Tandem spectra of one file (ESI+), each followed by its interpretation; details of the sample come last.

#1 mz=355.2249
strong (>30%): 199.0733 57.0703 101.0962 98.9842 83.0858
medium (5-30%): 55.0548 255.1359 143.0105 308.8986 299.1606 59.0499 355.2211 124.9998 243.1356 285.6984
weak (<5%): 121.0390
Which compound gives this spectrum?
Ion C16H36O6P+, likely [M+H]+ of C16H35O6P; structure open. RT = 11.9 min.
Peaks:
- 55.0548 C4H7+
- 57.0703 C4H9+
- 59.0499 C3H7O+
- 83.0858 C6H11+
- 98.9842 H4O4P+
- 101.0962 C6H13O+
- 124.9998 C2H6O4P+
- 143.0105 C2H8O5P+
- 199.0733 C6H16O5P+
- 243.1356 C9H24O5P+
- 255.1359 C10H24O5P+
- 299.1606 C12H28O6P+ loss of C4H8
- 355.2211 precursor
Ranked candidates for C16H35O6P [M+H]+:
- CCCCOCCOP(=O)(OCCCC)OCCOCCCC (in silico), p=0.22
- something else, p=0.78

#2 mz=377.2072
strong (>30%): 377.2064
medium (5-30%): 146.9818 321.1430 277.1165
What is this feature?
Ion C16H35NaO6P+, likely [M+Na]+ of C16H35O6P; structure open. Another ion of the same compound would help confirm this. RT = 11.9 min.
Peaks:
- 146.9818 C2H5NaO4P+
- 277.1165 C10H23NaO5P+
- 321.1430 C12H27NaO6P+ loss of C4H8
- 377.2064 precursor

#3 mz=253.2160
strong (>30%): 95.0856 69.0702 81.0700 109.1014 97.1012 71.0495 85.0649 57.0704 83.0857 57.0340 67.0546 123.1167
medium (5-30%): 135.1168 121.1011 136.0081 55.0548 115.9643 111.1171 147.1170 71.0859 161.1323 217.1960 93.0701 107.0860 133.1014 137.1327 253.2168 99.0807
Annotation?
Ion formula C16H29O2+; adduct and structure open. Class: Fatty Acyls. RT = 11.9 min.
Peaks:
- 55.0548 C4H7+
- 57.0340 C3H5O+
- 57.0704 C4H9+
- 67.0546 C5H7+
- 69.0702 C5H9+
- 71.0495 C4H7O+
- 71.0859 C5H11+
- 81.0700 C6H9+
- 83.0857 C6H11+
- 85.0649 C5H9O+
- 93.0701 C7H9+
- 95.0856 C7H11+
- 97.1012 C7H13+
- 99.0807 C6H11O+
- 107.0860 C8H11+
- 109.1014 C8H13+
- 111.1171 C8H15+
- 121.1011 C9H13+
- 123.1167 C9H15+
- 133.1014 C10H13+
- 135.1168 C10H15+
- 137.1327 C10H17+
- 217.1960 C16H25+ loss of 2 H2O
- 253.2168 precursor

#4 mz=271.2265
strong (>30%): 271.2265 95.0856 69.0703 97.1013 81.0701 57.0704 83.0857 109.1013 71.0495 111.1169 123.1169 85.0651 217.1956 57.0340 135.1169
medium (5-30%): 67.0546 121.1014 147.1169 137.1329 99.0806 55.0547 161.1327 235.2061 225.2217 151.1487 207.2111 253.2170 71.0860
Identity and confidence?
Ion formula C16H31O3+; adduct and structure open. RT = 11.9 min.
Peaks:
- 55.0547 C4H7+
- 57.0340 C3H5O+
- 57.0704 C4H9+
- 67.0546 C5H7+
- 69.0703 C5H9+
- 71.0495 C4H7O+
- 71.0860 C5H11+
- 81.0701 C6H9+
- 83.0857 C6H11+
- 85.0651 C5H9O+
- 95.0856 C7H11+
- 97.1013 C7H13+
- 99.0806 C6H11O+
- 109.1013 C8H13+
- 111.1169 C8H15+
- 121.1014 C9H13+
- 123.1169 C9H15+
- 135.1169 C10H15+
- 137.1329 C10H17+
- 147.1169 C11H15+
- 151.1487 C11H19+
- 207.2111 C15H27+ loss of CH2O2 + H2O
- 217.1956 C16H25+ loss of 3 H2O
- 225.2217 C15H29O+ loss of CH2O2
- 235.2061 C16H27O+ loss of 2 H2O
- 253.2170 C16H29O2+ loss of H2O
- 271.2265 precursor

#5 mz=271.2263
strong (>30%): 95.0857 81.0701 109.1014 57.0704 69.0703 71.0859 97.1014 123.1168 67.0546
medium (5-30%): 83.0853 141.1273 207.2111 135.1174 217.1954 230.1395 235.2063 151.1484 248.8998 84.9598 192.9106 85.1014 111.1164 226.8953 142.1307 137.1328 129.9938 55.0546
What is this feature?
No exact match. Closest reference: 8-hydroxy-8-(3-octyloxiran-2-yl)octanoic acid, CCCCCCCCC1OC1C(O)CCCCCCC(=O)O ([M+H]+ 315.2530), shifted by -44.0262 (-C2H4O). That gives C16H30O3 ([M+H]+). The formula is firmer than the structure. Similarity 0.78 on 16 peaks. RT = 12.3 min.
Peaks:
- 55.0546 C4H7+
- 57.0704 C4H9+
- 67.0546 C5H7+
- 69.0703 C5H9+
- 71.0859 C5H11+
- 81.0701 C6H9+
- 83.0853 C6H11+
- 95.0857 C7H11+
- 97.1014 C7H13+
- 109.1014 C8H13+
- 111.1164 C8H15+
- 123.1168 C9H15+
- 135.1174 C10H15+
- 137.1328 C10H17+
- 141.1273 C9H17O+
- 217.1954 C16H25+ loss of 3 H2O
- 235.2063 C16H27O+ loss of 2 H2O

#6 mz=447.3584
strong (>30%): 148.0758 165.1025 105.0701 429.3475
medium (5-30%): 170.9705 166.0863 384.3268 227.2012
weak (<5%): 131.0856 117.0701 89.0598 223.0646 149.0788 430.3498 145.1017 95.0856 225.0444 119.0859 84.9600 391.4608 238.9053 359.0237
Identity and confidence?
Ion C27H47N2O3+, likely [M+H]+ of C27H46N2O3; structure open. RT = 12.3 min.
Peaks:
- 105.0701 C8H9+
- 131.0856 C10H11+
- 148.0758 C9H10NO+
- 165.1025 C9H13N2O+
- 166.0863 C9H12NO2+
- 227.2012 C14H27O2+
- 384.3268 C26H42NO+ loss of CH5NO2
- 429.3475 C27H45N2O2+ loss of H2O

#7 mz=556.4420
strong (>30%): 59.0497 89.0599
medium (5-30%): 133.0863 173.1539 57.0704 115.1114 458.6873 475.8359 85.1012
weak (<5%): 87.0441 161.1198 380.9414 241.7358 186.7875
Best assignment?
Ion C28H62NO9+, likely [M+NH4]+ of C28H58O9; structure open. RT = 12.4 min.
Peaks:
- 57.0704 C4H9+
- 59.0497 C3H7O+
- 85.1012 C6H13+
- 87.0441 C4H7O2+
- 89.0599 C4H9O2+
- 115.1114 C7H15O+
- 133.0863 C6H13O3+
- 173.1539 C10H21O2+
Ranked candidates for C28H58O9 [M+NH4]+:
- CCCCOCC(C)OCC(C)OCC(C)OCC(C)OCC(C)OCC(C)OCC(C)OCC(C)O, p=0.49
- CCCCOC(C)COC(C)COC(C)COC(C)COC(C)COC(C)COC(C)COC(C)CO, p=0.08
- something else, p=0.43

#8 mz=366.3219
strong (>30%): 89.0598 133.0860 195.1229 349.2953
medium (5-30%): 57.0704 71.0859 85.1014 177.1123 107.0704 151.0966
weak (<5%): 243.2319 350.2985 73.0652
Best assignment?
Ion C19H44NO5+, likely [M+NH4]+ of C19H40O5; structure open. Class: Organooxygen compounds. RT = 12.6 min.
Peaks:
- 57.0704 C4H9+
- 71.0859 C5H11+
- 85.1014 C6H13+
- 107.0704 C4H11O3+
- 151.0966 C6H15O4+
- 195.1229 C8H19O5+
- 349.2953 C19H41O5+ loss of NH3
Ranked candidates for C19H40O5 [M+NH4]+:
- 2-[2-[2-(2-undecoxyethoxy)ethoxy]ethoxy]ethanol, CCCCCCCCCCCOCCOCCOCCOCCO, p=0.49
- something else, p=0.51

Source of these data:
Instrument: Q-Exactive plus
Sample: run type: blank
Title: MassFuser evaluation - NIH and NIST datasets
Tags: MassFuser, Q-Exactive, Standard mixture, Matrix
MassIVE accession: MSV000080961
